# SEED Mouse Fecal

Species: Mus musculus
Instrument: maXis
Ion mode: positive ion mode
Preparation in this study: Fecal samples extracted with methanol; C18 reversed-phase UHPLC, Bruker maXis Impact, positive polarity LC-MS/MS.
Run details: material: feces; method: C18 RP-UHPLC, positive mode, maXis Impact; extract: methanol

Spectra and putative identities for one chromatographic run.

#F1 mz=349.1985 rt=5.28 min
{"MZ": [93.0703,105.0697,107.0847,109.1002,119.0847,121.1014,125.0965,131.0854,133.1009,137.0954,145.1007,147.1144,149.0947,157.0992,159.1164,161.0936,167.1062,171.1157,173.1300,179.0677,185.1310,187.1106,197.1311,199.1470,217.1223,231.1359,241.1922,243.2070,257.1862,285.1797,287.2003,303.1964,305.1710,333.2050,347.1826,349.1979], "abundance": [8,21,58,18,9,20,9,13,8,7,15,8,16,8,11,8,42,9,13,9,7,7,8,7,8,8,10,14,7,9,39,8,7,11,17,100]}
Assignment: Ion formula probably C20H29O5+.
Peaks:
- 349.1979: C20H29O5+ precursor
- 287.2003: C19H27O2+ loss of CH2O3
- 231.1359: C15H19O2+ loss of C5H10O3
- 217.1223: C14H17O2+ loss of C6H12O3
- 199.1470: C15H19+ loss of C5H10O5
- 197.1311: C15H17+ loss of C5H12O5
- 187.1106: C13H15O+ loss of C7H14O4
- 185.1310: C14H17+ loss of C6H12O5
- 171.1157: C13H15+ loss of C7H14O5
- 167.1062: C10H15O2+ loss of C10H14O3
- 159.1164: C12H15+ loss of C8H14O5
- 149.0947: C10H13O+
- 145.1007: C11H13+
- 137.0954: C9H13O+
- 131.0854: C10H11+
- 121.1014: C9H13+
- 119.0847: C9H11+
- 109.1002: C8H13+
- 107.0847: C8H11+
- 105.0697: C8H9+
- 93.0703: C7H9+

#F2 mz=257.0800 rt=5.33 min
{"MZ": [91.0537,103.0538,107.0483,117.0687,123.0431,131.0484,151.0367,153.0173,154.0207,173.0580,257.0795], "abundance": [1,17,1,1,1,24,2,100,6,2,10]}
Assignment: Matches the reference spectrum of Pinocembrin. Formula C15H12O4, ion [M+H]+, structure O1c2cc(O)cc(O)c2C(=O)CC1c1ccccc1. Belongs to Phenylpropanoids and polyketides > Flavonoids.
Peaks:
- 257.0795: C15H13O4+ precursor
- 173.0580: C11H9O2+ loss of C4H4O2
- 153.0173: C7H5O4+ loss of C8H8
- 131.0484: C9H7O+ loss of C6H6O3
- 123.0431: C7H7O2+ loss of C8H6O2
- 107.0483: C7H7O+ loss of C8H6O3
- 103.0538: C8H7+ loss of C7H6O4
- 91.0537: C7H7+ benzyl/tropylium

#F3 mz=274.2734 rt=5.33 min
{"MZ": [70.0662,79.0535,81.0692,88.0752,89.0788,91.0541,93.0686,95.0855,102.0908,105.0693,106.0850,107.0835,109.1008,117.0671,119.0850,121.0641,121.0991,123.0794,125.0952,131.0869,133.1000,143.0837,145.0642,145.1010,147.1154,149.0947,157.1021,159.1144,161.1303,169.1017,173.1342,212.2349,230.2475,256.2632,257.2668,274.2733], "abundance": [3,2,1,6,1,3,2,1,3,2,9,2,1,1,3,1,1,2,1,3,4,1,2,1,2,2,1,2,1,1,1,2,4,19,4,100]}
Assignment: The ion is C16H36NO2+.
Peaks:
- 274.2733: C16H36NO2+ precursor
- 256.2632: C16H34NO+ loss of H2O
- 230.2475: C14H32NO+ loss of C2H4O
- 125.0952: C8H13O+ loss of C8H23NO
- 109.1008: C8H13+ loss of C8H23NO2
- 95.0855: C7H11+ loss of C9H25NO2
- 93.0686: C7H9+ loss of C9H27NO2
- 81.0692: C6H9+ loss of C10H27NO2
- 79.0535: C6H7+ loss of C10H29NO2

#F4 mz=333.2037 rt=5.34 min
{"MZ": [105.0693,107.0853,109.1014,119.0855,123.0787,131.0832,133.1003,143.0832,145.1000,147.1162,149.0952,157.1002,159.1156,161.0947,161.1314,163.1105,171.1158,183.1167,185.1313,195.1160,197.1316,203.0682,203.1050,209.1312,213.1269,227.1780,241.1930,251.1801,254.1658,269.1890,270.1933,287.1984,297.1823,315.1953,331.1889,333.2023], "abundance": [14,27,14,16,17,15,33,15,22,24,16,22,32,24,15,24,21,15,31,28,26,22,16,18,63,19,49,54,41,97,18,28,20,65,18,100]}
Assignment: The ion is C20H29O4+.
Peaks:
- 333.2023: C20H29O4+ precursor
- 315.1953: C20H27O3+ loss of H2O
- 297.1823: C20H25O2+ loss of 2 H2O
- 287.1984: C19H27O2+ loss of CH2O2
- 269.1890: C19H25O+ loss of CH2O2 + H2O
- 254.1658: C18H22O+•
- 241.1930: C18H25+ loss of C2H4O4
- 227.1780: C17H23+ loss of C3H6O4
- 213.1269: C15H17O+ loss of C5H12O3
- 203.1050: C13H15O2+ loss of C7H14O2
- 203.0682: C12H11O3+ loss of C8H18O
- 197.1316: C15H17+ loss of C5H12O4
- 185.1313: C14H17+ loss of C6H12O4
- 183.1167: C14H15+ loss of C6H14O4
- 171.1158: C13H15+ loss of C7H14O4
- 163.1105: C11H15O+ loss of C9H14O3
- 161.1314: C12H17+ loss of C8H12O4
- 161.0947: C11H13O+ loss of C9H16O3
- 159.1156: C12H15+ loss of C8H14O4
- 157.1002: C12H13+ loss of C8H16O4
- 149.0952: C10H13O+ loss of C10H16O3
- 147.1162: C11H15+ loss of C9H14O4
- 145.1000: C11H13+ loss of C9H16O4
- 119.0855: C9H11+
- 109.1014: C8H13+
- 107.0853: C8H11+
- 105.0693: C8H9+

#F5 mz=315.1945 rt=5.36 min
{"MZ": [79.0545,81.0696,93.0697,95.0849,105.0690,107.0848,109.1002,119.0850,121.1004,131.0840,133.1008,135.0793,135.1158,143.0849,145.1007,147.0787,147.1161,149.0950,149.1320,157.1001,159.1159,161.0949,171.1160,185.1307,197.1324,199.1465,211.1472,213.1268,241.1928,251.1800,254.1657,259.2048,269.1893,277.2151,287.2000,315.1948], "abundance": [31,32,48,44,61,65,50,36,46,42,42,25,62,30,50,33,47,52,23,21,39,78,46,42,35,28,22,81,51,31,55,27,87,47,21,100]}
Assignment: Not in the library, but it fragments like 7-ethenyl-1,4a,7-trimethyl-6-oxo-2,3,4,8,8a,9,10,10a-octahydrophenanthrene-1-carboxylic acid (C=CC1(C)CC2CCC3C(C)(C(=O)O)CCCC3(C)C2=CC1=O) offset by -2.0157 = -H2. (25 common, 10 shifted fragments) That gives C20H26O3 ([M+H]+). Suggests two fewer hydrogens (one more ring or double bond). The formula is firmer than the structure. May be an in-source fragment of F4.
Peaks:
- 315.1948: C20H27O3+ precursor
- 269.1893: C19H25O+ loss of CH2O2
- 241.1928: C18H25+ loss of C2H2O3
- 213.1268: C15H17O+ loss of C5H10O2
- 199.1465: C15H19+ loss of C5H8O3
- 197.1324: C15H17+ loss of C5H10O3
- 185.1307: C14H17+ loss of C6H10O3
- 171.1160: C13H15+ loss of C7H12O3
- 161.0949: C11H13O+ loss of C9H14O2
- 159.1159: C12H15+ loss of C8H12O3
- 157.1001: C12H13+ loss of C8H14O3
- 149.1320: C11H17+ loss of C9H10O3
- 149.0950: C10H13O+ loss of C10H14O2
- 147.1161: C11H15+ loss of C9H12O3
- 147.0787: C10H11O+ loss of C10H16O2
- 145.1007: C11H13+ loss of C9H14O3
- 143.0849: C11H11+ loss of C9H16O3
- 135.1158: C10H15+ loss of C10H12O3
- 135.0793: C9H11O+ loss of C11H16O2
- 131.0840: C10H11+ loss of C10H16O3
- 121.1004: C9H13+ loss of C11H14O3
- 119.0850: C9H11+ loss of C11H16O3
- 109.1002: C8H13+
- 107.0848: C8H11+
- 105.0690: C8H9+
- 95.0849: C7H11+
- 93.0697: C7H9+
- 81.0696: C6H9+
- 79.0545: C6H7+

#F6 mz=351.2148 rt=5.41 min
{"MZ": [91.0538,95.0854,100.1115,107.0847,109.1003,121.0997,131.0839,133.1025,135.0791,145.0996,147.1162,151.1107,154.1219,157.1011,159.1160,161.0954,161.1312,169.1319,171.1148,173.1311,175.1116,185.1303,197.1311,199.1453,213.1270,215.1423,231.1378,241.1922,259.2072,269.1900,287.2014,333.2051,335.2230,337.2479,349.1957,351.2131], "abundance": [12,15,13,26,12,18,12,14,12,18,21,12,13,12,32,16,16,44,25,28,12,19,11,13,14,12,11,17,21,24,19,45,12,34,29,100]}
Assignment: The ion is C20H31O5+.
Peaks:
- 351.2131: C20H31O5+ precursor
- 333.2051: C20H29O4+ loss of H2O
- 269.1900: C19H25O+ loss of CH6O4
- 231.1378: C15H19O2+ loss of C5H12O3
- 215.1423: C15H19O+ loss of C5H12O4
- 175.1116: C12H15O+ loss of C8H16O4
- 173.1311: C13H17+ loss of C7H14O5
- 161.1312: C12H17+ loss of C8H14O5
- 161.0954: C11H13O+ loss of C9H18O4
- 159.1160: C12H15+ loss of C8H16O5
- 157.1011: C12H13+ loss of C8H18O5
- 151.1107: C10H15O+
- 147.1162: C11H15+
- 145.0996: C11H13+
- 135.0791: C9H11O+
- 131.0839: C10H11+
- 121.0997: C9H13+
- 109.1003: C8H13+
- 107.0847: C8H11+
- 95.0854: C7H11+
- 91.0538: C7H7+

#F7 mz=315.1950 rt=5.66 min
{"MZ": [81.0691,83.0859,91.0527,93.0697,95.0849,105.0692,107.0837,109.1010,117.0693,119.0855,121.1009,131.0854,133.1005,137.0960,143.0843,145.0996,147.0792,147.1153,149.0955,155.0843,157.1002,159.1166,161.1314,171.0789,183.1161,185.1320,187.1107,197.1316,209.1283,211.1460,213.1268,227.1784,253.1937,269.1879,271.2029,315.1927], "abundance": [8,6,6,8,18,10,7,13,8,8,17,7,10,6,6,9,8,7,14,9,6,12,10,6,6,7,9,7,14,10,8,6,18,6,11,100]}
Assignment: The ion is C20H27O3+.
Peaks:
- 315.1927: C20H27O3+ precursor
- 271.2029: C19H27O+ loss of CO2
- 269.1879: C19H25O+ loss of CH2O2
- 253.1937: C19H25+ loss of CH2O3
- 227.1784: C17H23+ loss of C3H4O3
- 213.1268: C15H17O+ loss of C5H10O2
- 211.1460: C16H19+ loss of C4H8O3
- 197.1316: C15H17+ loss of C5H10O3
- 187.1107: C13H15O+ loss of C7H12O2
- 185.1320: C14H17+ loss of C6H10O3
- 183.1161: C14H15+ loss of C6H12O3
- 171.0789: C12H11O+ loss of C8H16O2
- 161.1314: C12H17+ loss of C8H10O3
- 159.1166: C12H15+ loss of C8H12O3
- 157.1002: C12H13+ loss of C8H14O3
- 155.0843: C12H11+ loss of C8H16O3
- 149.0955: C10H13O+ loss of C10H14O2
- 147.1153: C11H15+ loss of C9H12O3
- 147.0792: C10H11O+ loss of C10H16O2
- 145.0996: C11H13+ loss of C9H14O3
- 143.0843: C11H11+ loss of C9H16O3
- 137.0960: C9H13O+ loss of C11H14O2
- 131.0854: C10H11+ loss of C10H16O3
- 121.1009: C9H13+ loss of C11H14O3
- 119.0855: C9H11+ loss of C11H16O3
- 117.0693: C9H9+ loss of C11H18O3
- 109.1010: C8H13+
- 105.0692: C8H9+
- 95.0849: C7H11+
- 93.0697: C7H9+
- 83.0859: C6H11+
- 81.0691: C6H9+

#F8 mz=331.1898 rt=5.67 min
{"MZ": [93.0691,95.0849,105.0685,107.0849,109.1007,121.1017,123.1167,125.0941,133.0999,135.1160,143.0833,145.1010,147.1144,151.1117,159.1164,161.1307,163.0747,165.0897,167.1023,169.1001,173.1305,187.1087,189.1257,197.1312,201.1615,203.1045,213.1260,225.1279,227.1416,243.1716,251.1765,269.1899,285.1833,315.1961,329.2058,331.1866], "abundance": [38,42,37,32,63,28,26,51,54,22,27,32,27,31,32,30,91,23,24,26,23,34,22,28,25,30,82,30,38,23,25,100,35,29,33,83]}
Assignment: C20H27O4+; most likely C20H26O4 as [M+H]+. No structure assigned.
Peaks:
- 331.1866: C20H27O4+ precursor
- 285.1833: C19H25O2+ loss of CH2O2
- 269.1899: C19H25O+ loss of CH2O3
- 227.1416: C16H19O+ loss of C4H8O3
- 213.1260: C15H17O+ loss of C5H10O3
- 203.1045: C13H15O2+ loss of C7H12O2
- 197.1312: C15H17+ loss of C5H10O4
- 189.1257: C13H17O+ loss of C7H10O3
- 169.1001: C13H13+ loss of C7H14O4
- 165.0897: C10H13O2+ loss of C10H14O2
- 163.0747: C10H11O2+ loss of C10H16O2
- 161.1307: C12H17+ loss of C8H10O4
- 159.1164: C12H15+ loss of C8H12O4
- 151.1117: C10H15O+ loss of C10H12O3
- 145.1010: C11H13+ loss of C9H14O4
- 135.1160: C10H15+ loss of C10H12O4
- 123.1167: C9H15+
- 109.1007: C8H13+
- 107.0849: C8H11+
- 105.0685: C8H9+
- 95.0849: C7H11+
- 93.0691: C7H9+

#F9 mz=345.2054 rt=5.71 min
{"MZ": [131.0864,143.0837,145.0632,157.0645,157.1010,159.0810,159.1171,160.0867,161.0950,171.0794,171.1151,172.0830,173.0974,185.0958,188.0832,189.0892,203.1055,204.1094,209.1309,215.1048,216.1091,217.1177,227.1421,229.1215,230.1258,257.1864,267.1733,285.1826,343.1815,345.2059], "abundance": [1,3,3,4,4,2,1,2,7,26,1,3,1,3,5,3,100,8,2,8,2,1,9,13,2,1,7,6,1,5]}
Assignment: The ion is C21H29O4+. Class: Prenol lipids.
Peaks:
- 345.2059: C21H29O4+ precursor
- 285.1826: C19H25O2+ loss of C2H4O2
- 267.1733: C19H23O+ loss of C2H6O3
- 229.1215: C15H17O2+ loss of C6H12O2
- 227.1421: C16H19O+ loss of C5H10O3
- 215.1048: C14H15O2+ loss of C7H14O2
- 203.1055: C13H15O2+ loss of C8H14O2
- 171.0794: C12H11O+ loss of C9H18O3
- 161.0950: C11H13O+ loss of C10H16O3
- 157.1010: C12H13+ loss of C9H16O4
- 157.0645: C11H9O+ loss of C10H20O3

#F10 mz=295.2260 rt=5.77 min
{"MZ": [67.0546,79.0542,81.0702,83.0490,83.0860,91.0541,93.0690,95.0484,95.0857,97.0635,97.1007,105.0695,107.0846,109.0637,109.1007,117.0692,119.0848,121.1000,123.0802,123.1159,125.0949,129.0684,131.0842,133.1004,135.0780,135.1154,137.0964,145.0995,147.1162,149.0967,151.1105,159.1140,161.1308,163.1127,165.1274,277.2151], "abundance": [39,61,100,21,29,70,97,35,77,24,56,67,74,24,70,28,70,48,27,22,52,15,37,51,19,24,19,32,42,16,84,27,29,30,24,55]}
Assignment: The ion is C18H31O3+. Class: Fatty Acyls.
Peaks:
- 277.2151: C18H29O2+ loss of H2O
- 165.1274: C11H17O+ loss of C7H14O2
- 161.1308: C12H17+ loss of C6H14O3
- 151.1105: C10H15O+ loss of C8H16O2
- 147.1162: C11H15+ loss of C7H16O3
- 145.0995: C11H13+ loss of C7H18O3
- 135.1154: C10H15+ loss of C8H16O3
- 131.0842: C10H11+ loss of C8H20O3
- 129.0684: C10H9+ loss of C8H22O3
- 125.0949: C8H13O+ loss of C10H18O2
- 123.1159: C9H15+ loss of C9H16O3
- 123.0802: C8H11O+ loss of C10H20O2
- 121.1000: C9H13+ loss of C9H18O3
- 119.0848: C9H11+ loss of C9H20O3
- 117.0692: C9H9+ loss of C9H22O3
- 109.1007: C8H13+ loss of C10H18O3
- 109.0637: C7H9O+ loss of C11H22O2
- 107.0846: C8H11+ loss of C10H20O3
- 105.0695: C8H9+ loss of C10H22O3
- 97.1007: C7H13+ loss of C11H18O3
- 97.0635: C6H9O+ loss of C12H22O2
- 95.0857: C7H11+
- 95.0484: C6H7O+
- 93.0690: C7H9+
- 91.0541: C7H7+
- 83.0860: C6H11+
- 83.0490: C5H7O+
- 81.0702: C6H9+
- 79.0542: C6H7+
- 67.0546: C5H7+

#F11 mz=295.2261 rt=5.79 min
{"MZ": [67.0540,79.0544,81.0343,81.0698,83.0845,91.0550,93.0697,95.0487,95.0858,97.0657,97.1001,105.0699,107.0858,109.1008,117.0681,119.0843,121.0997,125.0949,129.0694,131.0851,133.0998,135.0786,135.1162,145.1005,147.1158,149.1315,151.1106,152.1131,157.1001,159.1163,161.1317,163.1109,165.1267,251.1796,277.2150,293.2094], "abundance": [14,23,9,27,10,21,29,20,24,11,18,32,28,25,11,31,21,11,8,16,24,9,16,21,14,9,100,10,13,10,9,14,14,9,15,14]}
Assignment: The ion is C18H31O3+. Class: Fatty Acyls.
Peaks:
- 277.2150: C18H29O2+ loss of H2O
- 165.1267: C11H17O+ loss of C7H14O2
- 163.1109: C11H15O+ loss of C7H16O2
- 161.1317: C12H17+ loss of C6H14O3
- 159.1163: C12H15+ loss of C6H16O3
- 157.1001: C12H13+ loss of C6H18O3
- 151.1106: C10H15O+ loss of C8H16O2
- 149.1315: C11H17+ loss of C7H14O3
- 147.1158: C11H15+ loss of C7H16O3
- 145.1005: C11H13+ loss of C7H18O3
- 135.1162: C10H15+ loss of C8H16O3
- 131.0851: C10H11+ loss of C8H20O3
- 129.0694: C10H9+ loss of C8H22O3
- 125.0949: C8H13O+ loss of C10H18O2
- 121.0997: C9H13+ loss of C9H18O3
- 119.0843: C9H11+ loss of C9H20O3
- 109.1008: C8H13+ loss of C10H18O3
- 107.0858: C8H11+ loss of C10H20O3
- 105.0699: C8H9+ loss of C10H22O3
- 97.1001: C7H13+ loss of C11H18O3
- 95.0858: C7H11+
- 95.0487: C6H7O+
- 93.0697: C7H9+
- 83.0845: C6H11+
- 81.0698: C6H9+
- 79.0544: C6H7+
- 67.0540: C5H7+

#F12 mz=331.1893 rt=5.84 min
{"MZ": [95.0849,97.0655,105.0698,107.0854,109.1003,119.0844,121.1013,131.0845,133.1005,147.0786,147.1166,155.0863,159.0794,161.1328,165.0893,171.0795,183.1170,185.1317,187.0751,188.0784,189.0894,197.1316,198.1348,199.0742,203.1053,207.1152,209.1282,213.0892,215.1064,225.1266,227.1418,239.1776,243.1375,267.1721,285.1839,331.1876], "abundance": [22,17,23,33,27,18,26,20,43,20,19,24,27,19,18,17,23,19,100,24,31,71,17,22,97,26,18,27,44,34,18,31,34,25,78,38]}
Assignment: C20H27O4+; most likely C20H26O4 as [M+H]+. No structure assigned.
Peaks:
- 331.1876: C20H27O4+ precursor
- 285.1839: C19H25O2+ loss of CH2O2
- 267.1721: C19H23O+ loss of CH2O2 + H2O
- 243.1375: C16H19O2+ loss of C4H8O2
- 239.1776: C18H23+ loss of C2H4O4
- 227.1418: C16H19O+ loss of C4H8O3
- 225.1266: C16H17O+ loss of C4H10O3
- 215.1064: C14H15O2+ loss of C6H12O2
- 213.0892: C14H13O2+ loss of C6H14O2
- 203.1053: C13H15O2+ loss of C7H12O2
- 199.0742: C13H11O2+ loss of C7H16O2
- 197.1316: C15H17+ loss of C5H10O4
- 189.0894: C12H13O2+ loss of C8H14O2
- 187.0751: C12H11O2+ loss of C8H16O2
- 185.1317: C14H17+ loss of C6H10O4
- 171.0795: C12H11O+ loss of C8H16O3
- 165.0893: C10H13O2+ loss of C10H14O2
- 159.0794: C11H11O+ loss of C9H16O3
- 147.1166: C11H15+ loss of C9H12O4
- 131.0845: C10H11+
- 121.1013: C9H13+
- 119.0844: C9H11+
- 109.1003: C8H13+
- 107.0854: C8H11+
- 105.0698: C8H9+
- 95.0849: C7H11+
Chance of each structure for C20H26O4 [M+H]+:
- Carnosol, CC(C)c1cc2c(c(O)c1O)C13CCCC(C)(C)C1CC2OC3=O (0.48)
- 15-Hydroxy-7-oxodehydroabietic acid, CC(C)(O)c1ccc2c(c1)C(=O)CC1C(C)(C(=O)O)CCCC21C (0.06)
- CC(C)C1=CC(=O)C2=C(CCC3C(C)(C(=O)O)CCCC23C)C1=O (0.05)
- CC(C)c1cc2c(cc1O)C(=O)CC1C(C)(C(=O)O)CCCC21C (0.04)
- other (0.37)

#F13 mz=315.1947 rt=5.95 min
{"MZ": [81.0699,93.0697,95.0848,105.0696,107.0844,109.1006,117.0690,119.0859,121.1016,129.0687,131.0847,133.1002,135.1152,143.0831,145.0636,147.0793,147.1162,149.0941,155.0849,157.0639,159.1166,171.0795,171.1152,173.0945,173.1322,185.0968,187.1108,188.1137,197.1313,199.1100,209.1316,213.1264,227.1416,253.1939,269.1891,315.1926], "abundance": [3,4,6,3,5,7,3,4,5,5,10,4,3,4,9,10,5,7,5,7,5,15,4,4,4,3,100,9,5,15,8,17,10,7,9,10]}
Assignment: Formula C20H26O3, ion [M+H]+. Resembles 1,4a-dimethyl-9-oxo-7-propan-2-yl-3,4,10,10a-tetrahydro-2H-phenanthrene-1-carboxylic acid (CC(C)c1ccc2c(c1)C(=O)CC1C(C)(C(=O)O)CCCC21C) but not peak for peak; possibly an isomer.
Peaks:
- 315.1926: C20H27O3+ precursor
- 269.1891: C19H25O+ loss of CH2O2
- 227.1416: C16H19O+ loss of C4H8O2
- 213.1264: C15H17O+ loss of C5H10O2
- 209.1316: C16H17+ loss of C4H10O3
- 199.1100: C14H15O+ loss of C6H12O2
- 197.1313: C15H17+ loss of C5H10O3
- 187.1108: C13H15O+ loss of C7H12O2
- 173.1322: C13H17+ loss of C7H10O3
- 173.0945: C12H13O+ loss of C8H14O2
- 171.1152: C13H15+ loss of C7H12O3
- 171.0795: C12H11O+ loss of C8H16O2
- 159.1166: C12H15+ loss of C8H12O3
- 157.0639: C11H9O+ loss of C9H18O2
- 147.1162: C11H15+ loss of C9H12O3
- 147.0793: C10H11O+ loss of C10H16O2
- 145.0636: C10H9O+ loss of C10H18O2
- 131.0847: C10H11+ loss of C10H16O3
- 129.0687: C10H9+ loss of C10H18O3
- 117.0690: C9H9+ loss of C11H18O3
- 109.1006: C8H13+
- 107.0844: C8H11+
- 81.0699: C6H9+

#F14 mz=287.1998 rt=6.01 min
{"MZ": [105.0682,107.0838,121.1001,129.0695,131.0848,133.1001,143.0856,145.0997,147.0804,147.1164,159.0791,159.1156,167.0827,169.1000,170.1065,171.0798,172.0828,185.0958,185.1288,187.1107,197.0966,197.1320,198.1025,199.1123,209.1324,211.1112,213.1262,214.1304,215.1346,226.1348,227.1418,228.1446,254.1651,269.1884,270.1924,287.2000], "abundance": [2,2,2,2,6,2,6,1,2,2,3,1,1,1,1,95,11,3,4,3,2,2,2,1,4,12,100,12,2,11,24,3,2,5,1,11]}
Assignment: The ion is C19H27O2+.
Peaks:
- 287.2000: C19H27O2+ precursor
- 269.1884: C19H25O+ loss of H2O
- 227.1418: C16H19O+ loss of C3H8O
- 226.1348: C16H18O+•
- 213.1262: C15H17O+ loss of C4H10O
- 209.1324: C16H17+ loss of C3H10O2
- 171.0798: C12H11O+ loss of C7H16O
- 143.0856: C11H11+ loss of C8H16O2
- 131.0848: C10H11+ loss of C9H16O2

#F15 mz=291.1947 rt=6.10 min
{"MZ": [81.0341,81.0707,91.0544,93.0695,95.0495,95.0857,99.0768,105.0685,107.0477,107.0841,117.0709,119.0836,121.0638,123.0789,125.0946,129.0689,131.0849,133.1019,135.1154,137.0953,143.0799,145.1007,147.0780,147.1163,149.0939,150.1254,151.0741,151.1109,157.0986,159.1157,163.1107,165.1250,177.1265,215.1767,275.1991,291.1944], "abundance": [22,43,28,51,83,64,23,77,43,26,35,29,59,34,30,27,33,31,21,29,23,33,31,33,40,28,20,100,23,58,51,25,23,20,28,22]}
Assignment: The ion is C18H27O3+.
Peaks:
- 291.1944: C18H27O3+ precursor
- 177.1265: C12H17O+ loss of C6H10O2
- 163.1107: C11H15O+ loss of C7H12O2
- 159.1157: C12H15+ loss of C6H12O3
- 151.1109: C10H15O+ loss of C8H12O2
- 151.0741: C9H11O2+ loss of C9H16O
- 147.1163: C11H15+ loss of C7H12O3
- 145.1007: C11H13+ loss of C7H14O3
- 137.0953: C9H13O+ loss of C9H14O2
- 135.1154: C10H15+ loss of C8H12O3
- 131.0849: C10H11+ loss of C8H16O3
- 129.0689: C10H9+ loss of C8H18O3
- 125.0946: C8H13O+ loss of C10H14O2
- 123.0789: C8H11O+ loss of C10H16O2
- 121.0638: C8H9O+ loss of C10H18O2
- 107.0841: C8H11+ loss of C10H16O3
- 107.0477: C7H7O+ loss of C11H20O2
- 105.0685: C8H9+ loss of C10H18O3
- 95.0857: C7H11+ loss of C11H16O3
- 95.0495: C6H7O+ loss of C12H20O2
- 93.0695: C7H9+ loss of C11H18O3
- 91.0544: C7H7+

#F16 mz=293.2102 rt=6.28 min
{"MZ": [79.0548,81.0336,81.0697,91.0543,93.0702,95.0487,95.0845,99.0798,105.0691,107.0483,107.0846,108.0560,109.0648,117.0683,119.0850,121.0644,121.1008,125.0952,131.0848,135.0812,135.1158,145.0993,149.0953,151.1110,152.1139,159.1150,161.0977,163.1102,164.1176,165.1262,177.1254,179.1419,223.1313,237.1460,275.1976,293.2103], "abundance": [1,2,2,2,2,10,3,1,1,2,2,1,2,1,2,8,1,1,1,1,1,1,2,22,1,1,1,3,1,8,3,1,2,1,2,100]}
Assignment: The ion is C18H29O3+.
Peaks:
- 293.2103: C18H29O3+ precursor
- 275.1976: C18H27O2+ loss of H2O
- 237.1460: C14H21O3+ loss of C4H8
- 223.1313: C13H19O3+ loss of C5H10
- 179.1419: C12H19O+ loss of C6H10O2
- 165.1262: C11H17O+ loss of C7H12O2
- 163.1102: C11H15O+ loss of C7H14O2
- 159.1150: C12H15+ loss of C6H14O3
- 151.1110: C10H15O+ loss of C8H14O2
- 149.0953: C10H13O+ loss of C8H16O2
- 135.1158: C10H15+ loss of C8H14O3
- 131.0848: C10H11+ loss of C8H18O3
- 125.0952: C8H13O+ loss of C10H16O2
- 121.1008: C9H13+ loss of C9H16O3
- 121.0644: C8H9O+ loss of C10H20O2
- 119.0850: C9H11+ loss of C9H18O3
- 117.0683: C9H9+ loss of C9H20O3
- 109.0648: C7H9O+ loss of C11H20O2
- 107.0846: C8H11+ loss of C10H18O3
- 107.0483: C7H7O+ loss of C11H22O2
- 105.0691: C8H9+ loss of C10H20O3
- 95.0845: C7H11+ loss of C11H18O3
- 95.0487: C6H7O+ loss of C12H22O2
- 93.0702: C7H9+
- 91.0543: C7H7+
- 81.0697: C6H9+
- 81.0336: C5H5O+

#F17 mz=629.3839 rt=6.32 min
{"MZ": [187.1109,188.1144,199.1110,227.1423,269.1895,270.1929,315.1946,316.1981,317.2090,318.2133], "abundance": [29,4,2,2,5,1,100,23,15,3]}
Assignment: The ion is C40H53O6+. Class: Prenol lipids.
Peaks:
- 317.2090: C20H29O3+
- 315.1946: C20H27O3+
- 269.1895: C19H25O+
- 187.1109: C13H15O+

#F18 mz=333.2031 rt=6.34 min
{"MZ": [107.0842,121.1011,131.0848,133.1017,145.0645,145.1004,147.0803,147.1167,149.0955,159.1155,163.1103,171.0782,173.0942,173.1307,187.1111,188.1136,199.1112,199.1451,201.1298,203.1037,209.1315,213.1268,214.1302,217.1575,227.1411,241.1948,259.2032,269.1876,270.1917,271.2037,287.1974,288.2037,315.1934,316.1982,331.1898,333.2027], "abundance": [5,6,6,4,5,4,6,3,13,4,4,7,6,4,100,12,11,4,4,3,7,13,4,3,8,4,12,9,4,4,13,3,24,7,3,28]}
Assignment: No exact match. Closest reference: 1,4a-dimethyl-9-oxo-7-propan-2-yl-3,4,10,10a-tetrahydro-2H-phenanthrene-1-carboxylic acid, CC(C)c1ccc2c(c1)C(=O)CC1C(C)(C(=O)O)CCCC21C ([M+H]+ 315.1955), shifted by +18.0106 (+H2O). (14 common, 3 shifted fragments) Ion formula C20H29O4+. The formula is firmer than the structure.
Peaks:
- 333.2027: C20H29O4+ precursor
- 315.1934: C20H27O3+ loss of H2O
- 287.1974: C19H27O2+ loss of CH2O2
- 271.2037: C19H27O+ loss of CH2O3
- 269.1876: C19H25O+ loss of CH2O2 + H2O
- 259.2032: C18H27O+ loss of C2H2O3
- 241.1948: C18H25+ loss of C2H4O4
- 227.1411: C16H19O+ loss of C4H10O3
- 213.1268: C15H17O+ loss of C5H12O3
- 199.1112: C14H15O+ loss of C6H14O3
- 187.1111: C13H15O+ loss of C7H14O3
- 173.1307: C13H17+ loss of C7H12O4
- 173.0942: C12H13O+ loss of C8H16O3
- 163.1103: C11H15O+ loss of C9H14O3
- 149.0955: C10H13O+ loss of C10H16O3
- 147.1167: C11H15+ loss of C9H14O4
- 147.0803: C10H11O+ loss of C10H18O3
- 145.0645: C10H9O+ loss of C10H20O3
- 131.0848: C10H11+
- 107.0842: C8H11+
